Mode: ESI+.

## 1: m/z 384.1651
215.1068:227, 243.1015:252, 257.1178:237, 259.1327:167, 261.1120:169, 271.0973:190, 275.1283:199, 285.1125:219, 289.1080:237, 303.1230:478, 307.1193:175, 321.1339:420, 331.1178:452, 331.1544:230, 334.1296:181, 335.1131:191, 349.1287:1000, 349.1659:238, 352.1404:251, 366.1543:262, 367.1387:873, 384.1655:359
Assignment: The ion is C18H26NO8+. Retention 4.2 min.
Peaks:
  215.1068 C14H15O2+
  243.1015 C15H15O3+
  257.1178 C16H17O3+
  259.1327 C16H19O3+
  261.1120 C15H17O4+
  271.0973 C16H15O4+
  275.1283 C16H19O4+
  285.1125 C17H17O4+ (loss of CH9NO4)
  289.1080 C16H17O5+ (loss of C2H9NO3)
  303.1230 C17H19O5+ (loss of CH7NO3)
  307.1193 C16H19O6+ (loss of C2H7NO2)
  321.1339 C17H21O6+ (loss of CH5NO2)
  331.1178 C18H19O6+ (loss of 2 H2O + NH3)
  334.1296 C17H20NO6+ (loss of CH6O2)
  335.1131 C17H19O7+ (loss of CH7NO)
  349.1287 C18H21O7+ (loss of H2O + NH3)
  352.1404 C17H22NO7+ (loss of CH4O)
  367.1387 C18H23O8+ (loss of NH3)
  384.1655 C18H26NO8+ precursor

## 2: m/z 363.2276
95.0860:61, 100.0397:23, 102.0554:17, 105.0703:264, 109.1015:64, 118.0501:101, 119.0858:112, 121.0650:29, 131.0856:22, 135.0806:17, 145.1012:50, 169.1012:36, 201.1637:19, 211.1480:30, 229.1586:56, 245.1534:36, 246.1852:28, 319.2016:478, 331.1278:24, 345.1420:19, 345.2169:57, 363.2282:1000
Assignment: The ion is C20H31N2O4+. Retention 4.2 min.
Peaks:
  95.0860 C7H11+
  100.0397 C4H6NO2+
  105.0703 C8H9+
  109.1015 C8H13+
  118.0501 C4H8NO3+
  119.0858 C9H11+
  121.0650 C8H9O+
  131.0856 C10H11+
  169.1012 C13H13+
  211.1480 C16H19+
  229.1586 C16H21O+
  245.1534 C16H21O2+
  246.1852 C16H24NO+
  319.2016 C18H27N2O3+ (loss of C2H4O)
  363.2282 C20H31N2O4+ precursor

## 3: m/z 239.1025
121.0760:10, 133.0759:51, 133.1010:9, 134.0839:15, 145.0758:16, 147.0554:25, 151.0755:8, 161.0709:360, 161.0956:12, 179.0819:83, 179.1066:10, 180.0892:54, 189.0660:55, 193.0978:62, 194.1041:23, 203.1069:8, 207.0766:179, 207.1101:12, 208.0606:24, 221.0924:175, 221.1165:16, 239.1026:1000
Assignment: Likely formula C11H14N2O4 ([M+H]+, ion C11H15N2O4+). Retention 4.2 min.
Candidates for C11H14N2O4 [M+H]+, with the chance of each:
  3-[5-(3-methoxy-3-oxopropyl)pyrazin-2-yl]propanoic acid, COC(=O)CCc1cnc(CCC(=O)O)cn1 (0.18)
  something else (0.82)
Peaks:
  133.0759 C8H9N2+
  145.0758 C9H9N2+ (loss of C2H6O4)
  147.0554 C8H7N2O+ (loss of C3H8O3)
  161.0709 C9H9N2O+ (loss of C2H6O3)
  179.0819 C9H11N2O2+ (loss of C2H4O2)
  180.0892 C9H12N2O2+•
  189.0660 C10H9N2O2+ (loss of CH6O2)
  193.0978 C10H13N2O2+ (loss of CH2O2)
  207.0766 C10H11N2O3+ (loss of CH4O)
  208.0606 C10H10NO4+ (loss of CH5N)
  221.0924 C11H13N2O3+ (loss of H2O)
  239.1026 C11H15N2O4+ precursor

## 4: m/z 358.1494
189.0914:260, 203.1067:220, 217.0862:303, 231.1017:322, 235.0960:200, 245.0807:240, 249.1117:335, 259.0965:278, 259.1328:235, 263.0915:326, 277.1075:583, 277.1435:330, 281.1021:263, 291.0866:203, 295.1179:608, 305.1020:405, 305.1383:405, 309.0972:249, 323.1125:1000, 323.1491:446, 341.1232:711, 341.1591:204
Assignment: The ion is C16H24NO8+. Retention 4.2 min.
Peaks:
  189.0914 C12H13O2+
  203.1067 C13H15O2+
  217.0862 C13H13O3+
  231.1017 C14H15O3+
  245.0807 C14H13O4+
  259.0965 C15H15O4+ (loss of CH9NO4)
  263.0915 C14H15O5+ (loss of C2H9NO3)
  277.1075 C15H17O5+ (loss of CH7NO3)
  281.1021 C14H17O6+ (loss of C2H7NO2)
  291.0866 C15H15O6+ (loss of CH9NO2)
  295.1179 C15H19O6+ (loss of CH5NO2)
  305.1020 C16H17O6+ (loss of 2 H2O + NH3)
  309.0972 C15H17O7+ (loss of CH7NO)
  323.1125 C16H19O7+ (loss of H2O + NH3)
  341.1232 C16H21O8+ (loss of NH3)

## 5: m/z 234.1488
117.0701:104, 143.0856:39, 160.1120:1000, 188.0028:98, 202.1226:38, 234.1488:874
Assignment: The ion is C14H20NO2+. Retention 4.2 min.
Peaks:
  117.0701 C9H9+
  160.1120 C11H14N+ (loss of C3H6O2)
  234.1488 C14H20NO2+ precursor

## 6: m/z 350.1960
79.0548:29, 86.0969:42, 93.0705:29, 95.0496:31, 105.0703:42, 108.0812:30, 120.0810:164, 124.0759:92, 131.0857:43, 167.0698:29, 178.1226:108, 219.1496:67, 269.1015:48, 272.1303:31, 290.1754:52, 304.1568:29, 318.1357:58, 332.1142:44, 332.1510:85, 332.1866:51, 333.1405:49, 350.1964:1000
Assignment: The ion is C19H28NO5+. Retention 4.2 min.
Peaks:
  79.0548 C6H7+
  86.0969 C5H12N+
  93.0705 C7H9+
  95.0496 C6H7O+
  105.0703 C8H9+
  108.0812 C7H10N+
  120.0810 C8H10N+
  124.0759 C7H10NO+
  131.0857 C10H11+
  167.0698 C9H11O3+
  178.1226 C11H16NO+
  290.1754 C17H24NO3+ (loss of C2H4O2)
  332.1866 C19H26NO4+ (loss of H2O)
  350.1964 C19H28NO5+ precursor

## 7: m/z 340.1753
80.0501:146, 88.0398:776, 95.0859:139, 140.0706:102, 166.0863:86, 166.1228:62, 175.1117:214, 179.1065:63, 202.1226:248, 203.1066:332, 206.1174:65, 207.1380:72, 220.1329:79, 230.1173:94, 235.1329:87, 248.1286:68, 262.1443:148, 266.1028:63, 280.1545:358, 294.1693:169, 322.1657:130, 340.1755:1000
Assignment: Likely formula C17H25NO6 ([M+H]+, ion C17H26NO6+). Retention 4.3 min.
Peaks:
  80.0501 C5H6N+
  88.0398 C3H6NO2+
  95.0859 C7H11+
  140.0706 C7H10NO2+
  166.0863 C9H12NO2+
  166.1228 C10H16NO+
  175.1117 C12H15O+
  179.1065 C11H15O2+
  202.1226 C13H16NO+
  203.1066 C13H15O2+
  206.1174 C12H16NO2+
  207.1380 C13H19O2+
  220.1329 C13H18NO2+
  230.1173 C14H16NO2+
  235.1329 C14H19O3+
  248.1286 C14H18NO3+ (loss of C3H8O3)
  262.1443 C15H20NO3+ (loss of C2H6O3)
  266.1028 C13H16NO5+ (loss of C4H10O)
  280.1545 C15H22NO4+ (loss of C2H4O2)
  322.1657 C17H24NO5+ (loss of H2O)
  340.1755 C17H26NO6+ precursor

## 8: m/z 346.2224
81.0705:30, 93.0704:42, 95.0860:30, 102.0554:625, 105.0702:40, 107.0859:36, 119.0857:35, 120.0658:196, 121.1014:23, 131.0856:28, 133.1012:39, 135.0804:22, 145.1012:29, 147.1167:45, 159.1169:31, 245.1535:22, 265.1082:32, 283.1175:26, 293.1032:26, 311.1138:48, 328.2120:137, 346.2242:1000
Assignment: Likely formula C17H31NO6 ([M+H]+, ion C17H32NO6+). Retention 4.3 min.
Peaks:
  81.0705 C6H9+
  93.0704 C7H9+
  95.0860 C7H11+
  102.0554 C4H8NO2+
  105.0702 C8H9+
  107.0859 C8H11+
  119.0857 C9H11+
  120.0658 C4H10NO3+
  131.0856 C10H11+
  133.1012 C10H13+
  147.1167 C11H15+
  159.1169 C12H15+
  328.2120 C17H30NO5+ (loss of H2O)
  346.2242 C17H32NO6+ precursor

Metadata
Source given for the study: environmental samples
MS platform: Q Exactive
Preparation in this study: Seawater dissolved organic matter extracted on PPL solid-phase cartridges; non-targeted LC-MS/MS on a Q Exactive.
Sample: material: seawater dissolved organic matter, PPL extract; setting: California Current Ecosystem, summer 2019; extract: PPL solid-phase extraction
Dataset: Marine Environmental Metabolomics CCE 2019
